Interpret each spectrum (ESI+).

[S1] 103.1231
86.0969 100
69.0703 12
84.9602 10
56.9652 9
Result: C5H15N2+; most likely C5H14N2 as [M+H]+. No structure assigned. Elutes at 0.6 min. CE 35.
Candidates for C5H14N2 [M+H]+, with the chance of each: Cadaverine, NCCCCCN: 28%; something else: 72%
Annotated peaks: 86.0969 = C5H12N+ loss of NH3

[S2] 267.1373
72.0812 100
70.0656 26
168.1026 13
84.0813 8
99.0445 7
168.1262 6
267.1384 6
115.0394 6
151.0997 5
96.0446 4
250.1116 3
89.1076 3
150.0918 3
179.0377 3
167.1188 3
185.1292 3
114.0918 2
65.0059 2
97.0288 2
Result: Formula only (level 4): C10H22N2O4S, [M+H]+. Elutes at 0.8 min. CE 35.
Annotated peaks: 70.0656 = C4H8N+; 72.0812 = C4H10N+; 84.0813 = C5H10N+; 96.0446 = C5H6NO+; 99.0445 = C5H7O2+; 115.0394 = C5H7O3+; 168.1026 = C9H14NO2+ loss of CH9NO2S; 267.1384 = C10H23N2O4S+ (precursor)

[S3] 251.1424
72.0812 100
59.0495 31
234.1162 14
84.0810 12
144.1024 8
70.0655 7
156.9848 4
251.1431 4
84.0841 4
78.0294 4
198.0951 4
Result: Tentative composition C10H23N2O3S+. Elutes at 0.8 min. CE 35.
Annotated peaks: 59.0495 = C3H7O+; 70.0655 = C4H8N+; 72.0812 = C4H10N+; 84.0810 = C5H10N+; 144.1024 = C7H14NO2+; 234.1162 = C10H20NO3S+ loss of NH3; 251.1431 = C10H23N2O3S+ (precursor)

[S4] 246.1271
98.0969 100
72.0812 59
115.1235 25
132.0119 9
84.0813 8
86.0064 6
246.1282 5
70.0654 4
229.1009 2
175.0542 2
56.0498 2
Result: Tentative composition C10H20N3O2S+. Elutes at 1.0 min. CE 35.
Annotated peaks: 70.0654 = C4H8N+; 72.0812 = C4H10N+; 84.0813 = C5H10N+; 86.0064 = C3H4NS+; 98.0969 = C6H12N+; 115.1235 = C6H15N2+; 132.0119 = C4H6NO2S+; 246.1282 = C10H20N3O2S+ (precursor)

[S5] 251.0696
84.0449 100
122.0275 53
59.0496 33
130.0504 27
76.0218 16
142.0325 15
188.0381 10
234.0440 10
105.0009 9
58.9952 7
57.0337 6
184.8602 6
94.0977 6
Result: gamma-Glutamylcysteine, C8H14N2O5S, [M+H]+, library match (level 2). SMILES N(C(=O)CCC(N)C(=O)O)C(CS)C(=O)O. Elutes at 1.4 min. CE 35.
Annotated peaks: 76.0218 = C2H6NS+; 84.0449 = C4H6NO+; 105.0009 = C3H5O2S+; 122.0275 = C3H8NO2S+; 130.0504 = C5H8NO3+; 142.0325 = C6H8NOS+; 188.0381 = C7H10NO3S+ loss of CH5NO2; 234.0440 = C8H12NO5S+ loss of NH3

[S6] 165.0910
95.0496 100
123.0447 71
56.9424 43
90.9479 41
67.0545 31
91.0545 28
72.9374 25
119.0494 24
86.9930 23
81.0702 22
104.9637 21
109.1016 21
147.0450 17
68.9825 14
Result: Composition C10H13O2+; not identified further. Elutes at 2.5 min. CE 35.
Annotated peaks: 67.0545 = C5H7+ loss of C5H6O2; 81.0702 = C6H9+ loss of C4H4O2; 91.0545 = C7H7+ loss of C3H6O2; 95.0496 = C6H7O+ loss of C4H6O; 109.1016 = C8H13+ loss of C2O2; 119.0494 = C8H7O+ loss of C2H6O; 123.0447 = C7H7O2+ loss of C3H6

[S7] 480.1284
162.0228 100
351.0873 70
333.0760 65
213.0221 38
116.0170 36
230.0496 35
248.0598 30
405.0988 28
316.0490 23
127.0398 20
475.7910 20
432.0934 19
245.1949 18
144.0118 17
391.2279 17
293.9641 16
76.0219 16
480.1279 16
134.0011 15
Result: C17H26N3O11S+; most likely C17H25N3O11S as [M+H]+. No structure assigned. Elutes at 4.1 min. CE 35.
Annotated peaks: 76.0219 = C2H6NS+; 116.0170 = C4H6NOS+; 127.0398 = C6H7O3+; 144.0118 = C5H6NO2S+; 162.0228 = C5H8NO3S+; 213.0221 = C9H9O4S+; 230.0496 = C9H12NO4S+; 248.0598 = C9H14NO5S+; 316.0490 = C12H14NO7S+; 333.0760 = C12H17N2O7S+; 351.0873 = C12H19N2O8S+; 405.0988 = C15H21N2O9S+ loss of C2H5NO2; 480.1279 = C17H26N3O11S+ (precursor)

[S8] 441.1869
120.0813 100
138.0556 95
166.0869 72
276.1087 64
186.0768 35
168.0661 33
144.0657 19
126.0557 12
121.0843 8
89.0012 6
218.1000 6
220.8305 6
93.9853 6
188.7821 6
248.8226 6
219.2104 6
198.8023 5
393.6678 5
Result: C20H29N2O9+; most likely C20H28N2O9 as [M+H]+. No structure assigned. Elutes at 4.5 min. CE 35.
Annotated peaks: 120.0813 = C8H10N+; 126.0557 = C6H8NO2+; 138.0556 = C7H8NO2+; 144.0657 = C6H10NO3+; 166.0869 = C9H12NO2+; 168.0661 = C8H10NO3+; 186.0768 = C8H12NO4+; 276.1087 = C11H18NO7+

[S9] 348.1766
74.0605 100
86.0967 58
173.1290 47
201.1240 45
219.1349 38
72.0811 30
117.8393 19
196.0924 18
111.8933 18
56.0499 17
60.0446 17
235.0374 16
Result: C14H26N3O7+; most likely C14H25N3O7 as [M+H]+. No structure assigned. Elutes at 4.5 min. CE 35.
Annotated peaks: 56.0499 = C3H6N+; 60.0446 = C2H6NO+; 72.0811 = C4H10N+; 74.0605 = C3H8NO+; 86.0967 = C5H12N+; 173.1290 = C8H17N2O2+; 201.1240 = C9H17N2O3+; 219.1349 = C9H19N2O4+

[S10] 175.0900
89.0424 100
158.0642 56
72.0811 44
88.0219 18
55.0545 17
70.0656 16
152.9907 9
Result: Tentative composition C7H15N2OS+. Elutes at 4.9 min. CE 35.
Annotated peaks: 55.0545 = C4H7+; 70.0656 = C4H8N+; 72.0811 = C4H10N+; 88.0219 = C3H6NS+ loss of C4H9NO; 89.0424 = C4H9S+ loss of C3H6N2O; 158.0642 = C7H12NOS+ loss of NH3

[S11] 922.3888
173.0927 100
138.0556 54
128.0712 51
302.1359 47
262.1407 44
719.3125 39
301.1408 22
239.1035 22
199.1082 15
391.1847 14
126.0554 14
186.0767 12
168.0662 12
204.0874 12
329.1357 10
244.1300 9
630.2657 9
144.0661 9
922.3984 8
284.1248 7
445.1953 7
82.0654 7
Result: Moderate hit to (NAG)(anNAM)-AemA, OC(=O)C(CCC(=O)NC(CCCC(N)C(=O)O)C(=O)NC(C)C(=O)O)NC(=O)C(C)NC(=O)C(C)OC1C(NC(C)=O)C2OCC(O2)C1OC1OC(CO)C(O)C(O)C1NC(C)=O; C37H59N7O20 as [M+H]+. The formula is firmer than the structure. Elutes at 5.3 min. CE 35.
Annotated peaks: 126.0554 = C6H8NO2+; 128.0712 = C6H10NO2+; 138.0556 = C7H8NO2+; 144.0661 = C6H10NO3+; 168.0662 = C8H10NO3+; 173.0927 = C7H13N2O3+; 186.0767 = C8H12NO4+; 199.1082 = C9H15N2O3+; 204.0874 = C8H14NO5+; 239.1035 = C11H15N2O4+; 244.1300 = C10H18N3O4+; 262.1407 = C10H20N3O5+; 284.1248 = C12H18N3O5+; 301.1408 = C13H21N2O6+; 302.1359 = C12H20N3O6+; 329.1357 = C14H21N2O7+; 391.1847 = C15H27N4O8+; 445.1953 = C18H29N4O9+; 922.3984 = C37H60N7O20+ (precursor)

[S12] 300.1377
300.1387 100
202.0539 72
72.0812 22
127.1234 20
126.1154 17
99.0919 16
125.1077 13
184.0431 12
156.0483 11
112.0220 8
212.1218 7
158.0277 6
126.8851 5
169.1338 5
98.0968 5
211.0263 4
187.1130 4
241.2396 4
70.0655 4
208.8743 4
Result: C13H22N3O3S+ fits the precursor and fragments; [M+H]+ of C13H21N3O3S. Structure not assigned. Elutes at 5.5 min. CE 35.
Annotated peaks: 70.0655 = C4H8N+; 72.0812 = C4H10N+; 98.0968 = C6H12N+; 99.0919 = C5H11N2+; 112.0220 = C5H6NS+; 125.1077 = C7H13N2+; 127.1234 = C7H15N2+; 156.0483 = C7H10NOS+; 158.0277 = C6H8NO2S+; 169.1338 = C9H17N2O+; 184.0431 = C8H10NO2S+; 202.0539 = C8H12NO3S+ loss of C5H10N2; 212.1218 = C10H18N3S+ loss of C3H4O3; 300.1387 = C13H22N3O3S+ (precursor)

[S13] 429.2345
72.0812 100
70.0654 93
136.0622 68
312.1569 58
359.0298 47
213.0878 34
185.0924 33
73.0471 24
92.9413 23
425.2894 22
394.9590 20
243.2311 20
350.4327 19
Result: C19H33N4O7+; most likely C19H32N4O7 as [M+H]+. No structure assigned. Elutes at 6.4 min. CE 35.
Annotated peaks: 70.0654 = C4H8N+; 72.0812 = C4H10N+; 185.0924 = C8H13N2O3+; 213.0878 = C9H13N2O4+; 312.1569 = C14H22N3O5+

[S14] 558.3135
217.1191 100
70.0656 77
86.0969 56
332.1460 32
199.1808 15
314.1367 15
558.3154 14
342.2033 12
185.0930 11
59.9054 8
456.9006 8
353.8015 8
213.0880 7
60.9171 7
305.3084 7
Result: C25H44N5O9+; most likely C25H43N5O9 as [M+H]+. No structure assigned. Elutes at 6.8 min. CE 35.
Annotated peaks: 70.0656 = C4H8N+; 86.0969 = C5H12N+; 185.0930 = C8H13N2O3+; 199.1808 = C11H23N2O+; 213.0880 = C9H13N2O4+; 217.1191 = C9H17N2O4+; 314.1367 = C13H20N3O6+; 332.1460 = C13H22N3O7+; 342.2033 = C16H28N3O5+; 558.3154 = C25H44N5O9+ (precursor)

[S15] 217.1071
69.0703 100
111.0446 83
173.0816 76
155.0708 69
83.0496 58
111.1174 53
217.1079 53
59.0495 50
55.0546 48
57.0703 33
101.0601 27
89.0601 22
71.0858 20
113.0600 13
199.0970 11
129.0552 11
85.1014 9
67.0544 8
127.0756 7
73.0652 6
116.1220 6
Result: C10H17O5+; most likely C10H16O5 as [M+H]+. No structure assigned. Elutes at 7.5 min. CE 35.
Candidates, with the chance of each: Lactone G (AA-DEG), O=C1CCCCC(=O)OCCOCCO1 as [M+H]+: 30%; bis(2-hydroxyethyl) hexanedioate, O=C(CCCCC(=O)OCCO)OCCO as [M+H-H2O]+: 10%; 6-[2-(2-hydroxyethoxy)ethoxy]-6-oxohexanoic acid, O=C(O)CCCCC(=O)OCCOCCO as [M+H-H2O]+: 3%; something else: 57%
Annotated peaks: 55.0546 = C4H7+; 57.0703 = C4H9+; 59.0495 = C3H7O+; 67.0544 = C5H7+; 69.0703 = C5H9+; 71.0858 = C5H11+; 73.0652 = C4H9O+; 83.0496 = C5H7O+; 85.1014 = C6H13+; 89.0601 = C4H9O2+; 101.0601 = C5H9O2+; 111.0446 = C6H7O2+; 111.1174 = C8H15+; 113.0600 = C6H9O2+; 127.0756 = C7H11O2+ loss of C3H6O3; 129.0552 = C6H9O3+ loss of C4H8O2; 155.0708 = C8H11O3+ loss of C2H6O2; 173.0816 = C8H13O4+ loss of C2H4O; 199.0970 = C10H15O4+ loss of H2O; 217.1079 = C10H17O5+ (precursor)

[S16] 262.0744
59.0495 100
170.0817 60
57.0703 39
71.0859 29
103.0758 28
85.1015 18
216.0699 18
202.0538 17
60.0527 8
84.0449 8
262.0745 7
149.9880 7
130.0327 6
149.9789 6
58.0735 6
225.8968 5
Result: Composition C10H16NO5S+; not identified further. Elutes at 7.7 min. CE 35.
Annotated peaks: 57.0703 = C4H9+; 59.0495 = C3H7O+; 71.0859 = C5H11+; 84.0449 = C4H6NO+; 85.1015 = C6H13+; 103.0758 = C5H11O2+; 130.0327 = C5H8NOS+; 170.0817 = C8H12NO3+ loss of C2H4O2S; 202.0538 = C8H12NO3S+ loss of C2H4O2; 216.0699 = C9H14NO3S+ loss of CH2O2; 262.0745 = C10H16NO5S+ (precursor)

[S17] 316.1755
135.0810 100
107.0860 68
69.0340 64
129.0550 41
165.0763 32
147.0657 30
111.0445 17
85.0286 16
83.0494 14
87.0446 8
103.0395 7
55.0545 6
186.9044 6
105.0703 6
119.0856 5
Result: Composition C15H26NO6+; not identified further. Elutes at 8.2 min. CE 35.
Annotated peaks: 55.0545 = C4H7+; 69.0340 = C4H5O+; 83.0494 = C5H7O+; 85.0286 = C4H5O2+; 87.0446 = C4H7O2+; 103.0395 = C4H7O3+; 105.0703 = C8H9+; 107.0860 = C8H11+; 111.0445 = C6H7O2+; 119.0856 = C9H11+; 129.0550 = C6H9O3+; 135.0810 = C9H11O+; 147.0657 = C6H11O4+; 165.0763 = C6H13O5+

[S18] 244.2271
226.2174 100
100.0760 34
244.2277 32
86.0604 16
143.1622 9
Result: C14H30NO2+; most likely C14H29NO2 as [M+H]+. No structure assigned. Elutes at 9.0 min. CE 35.
Annotated peaks: 86.0604 = C4H8NO+; 100.0760 = C5H10NO+; 226.2174 = C14H28NO+ loss of H2O; 244.2277 = C14H30NO2+ (precursor)

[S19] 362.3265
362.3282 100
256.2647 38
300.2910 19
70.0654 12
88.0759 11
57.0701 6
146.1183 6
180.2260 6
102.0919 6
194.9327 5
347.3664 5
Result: Composition C20H44NO4+; not identified further. Elutes at 9.4 min. CE 35.
Annotated peaks: 57.0701 = C4H9+; 70.0654 = C4H8N+; 88.0759 = C4H10NO+; 102.0919 = C5H12NO+; 146.1183 = C7H16NO2+; 256.2647 = C16H34NO+; 300.2910 = C18H38NO2+ loss of C2H6O2; 362.3282 = C20H44NO4+ (precursor)

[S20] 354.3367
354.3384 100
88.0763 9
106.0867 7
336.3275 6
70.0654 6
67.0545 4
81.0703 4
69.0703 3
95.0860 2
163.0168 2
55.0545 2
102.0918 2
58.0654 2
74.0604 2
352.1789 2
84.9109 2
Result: Composition C22H44NO2+; not identified further. Elutes at 10.0 min. CE 35.
Candidates for C22H43NO2 [M+H]+, with the chance of each: CCCCCC=CCC=CCCCCCCCCN(CCO)CCO: 32%; something else: 68%
Annotated peaks: 55.0545 = C4H7+; 58.0654 = C3H8N+; 67.0545 = C5H7+; 69.0703 = C5H9+; 70.0654 = C4H8N+; 74.0604 = C3H8NO+; 81.0703 = C6H9+; 88.0763 = C4H10NO+; 95.0860 = C7H11+; 102.0918 = C5H12NO+; 106.0867 = C4H12NO2+; 336.3275 = C22H42NO+ loss of H2O; 354.3384 = C22H44NO2+ (precursor)

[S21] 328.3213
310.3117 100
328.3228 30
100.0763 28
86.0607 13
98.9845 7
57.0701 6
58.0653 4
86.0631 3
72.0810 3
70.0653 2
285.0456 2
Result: C20H42NO2+; most likely C20H41NO2 as [M+H]+. No structure assigned. Elutes at 10.1 min. CE 35.
Annotated peaks: 57.0701 = C4H9+; 86.0607 = C4H8NO+; 100.0763 = C5H10NO+; 310.3117 = C20H40NO+ loss of H2O; 328.3228 = C20H42NO2+ (precursor)

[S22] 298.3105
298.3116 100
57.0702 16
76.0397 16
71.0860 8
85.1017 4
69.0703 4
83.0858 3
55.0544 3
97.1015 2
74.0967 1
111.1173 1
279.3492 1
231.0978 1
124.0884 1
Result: Composition C19H40NO+; not identified further. Elutes at 10.2 min. CE 35.
Annotated peaks: 55.0544 = C4H7+; 57.0702 = C4H9+; 69.0703 = C5H9+; 71.0860 = C5H11+; 74.0967 = C4H12N+; 83.0858 = C6H11+; 85.1017 = C6H13+; 97.1015 = C7H13+; 111.1173 = C8H15+; 298.3116 = C19H40NO+ (precursor)

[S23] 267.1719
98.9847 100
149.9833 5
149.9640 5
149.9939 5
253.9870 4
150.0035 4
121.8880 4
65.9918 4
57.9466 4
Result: Composition C12H28O4P+; not identified further. Elutes at 10.3 min. CE 35.
Candidates for C12H27O4P [M+H]+, with the chance of each: Tributyl phosphate, CCCCOP(=O)(OCCCC)OCCCC: 30%; Triisobutyl phosphate, CC(C)COP(=O)(OCC(C)C)OCC(C)C: 5%; something else: 65%
Annotated peaks: 98.9847 = H4O4P+

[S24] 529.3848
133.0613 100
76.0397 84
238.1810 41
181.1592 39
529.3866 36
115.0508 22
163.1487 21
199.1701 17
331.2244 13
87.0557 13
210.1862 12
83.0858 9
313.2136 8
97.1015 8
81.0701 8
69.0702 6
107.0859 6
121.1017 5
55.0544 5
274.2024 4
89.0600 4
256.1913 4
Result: C28H53N2O7+; most likely C28H52N2O7 as [M+H]+. No structure assigned. Elutes at 10.5 min. CE 35.
Annotated peaks: 55.0544 = C4H7+; 69.0702 = C5H9+; 76.0397 = C2H6NO2+; 81.0701 = C6H9+; 83.0858 = C6H11+; 87.0557 = C3H7N2O+; 97.1015 = C7H13+; 107.0859 = C8H11+; 115.0508 = C4H7N2O2+; 121.1017 = C9H13+; 133.0613 = C4H9N2O3+; 163.1487 = C12H19+; 181.1592 = C12H21O+; 199.1701 = C12H23O2+; 210.1862 = C13H24NO+; 238.1810 = C14H24NO2+; 274.2024 = C14H28NO4+; 313.2136 = C16H29N2O4+; 331.2244 = C16H31N2O5+; 529.3866 = C28H53N2O7+ (precursor)

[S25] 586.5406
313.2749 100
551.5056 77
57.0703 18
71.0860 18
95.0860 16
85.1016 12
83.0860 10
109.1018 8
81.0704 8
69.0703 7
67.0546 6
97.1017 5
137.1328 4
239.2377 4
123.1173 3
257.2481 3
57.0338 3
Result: Lipid: DG 16:0_16:0 (C35H68O5, [M+NH4]+). Elutes at 10.5 min. CE 35.
Annotated peaks: 57.0703 = C4H9+; 67.0546 = C5H7+; 69.0703 = C5H9+; 71.0860 = C5H11+; 81.0704 = C6H9+; 83.0860 = C6H11+; 85.1016 = C6H13+; 95.0860 = C7H11+; 97.1017 = C7H13+; 109.1018 = C8H13+; 313.2749 = C19H37O3+; 551.5056 = C35H67O4+ loss of H2O + NH3

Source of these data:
Species: Vibrio cholerae
MS platform: Thermo Fusion Orbitrap
Material: bacterial cells
Method: rp pos
Strain: N16961 background
Sample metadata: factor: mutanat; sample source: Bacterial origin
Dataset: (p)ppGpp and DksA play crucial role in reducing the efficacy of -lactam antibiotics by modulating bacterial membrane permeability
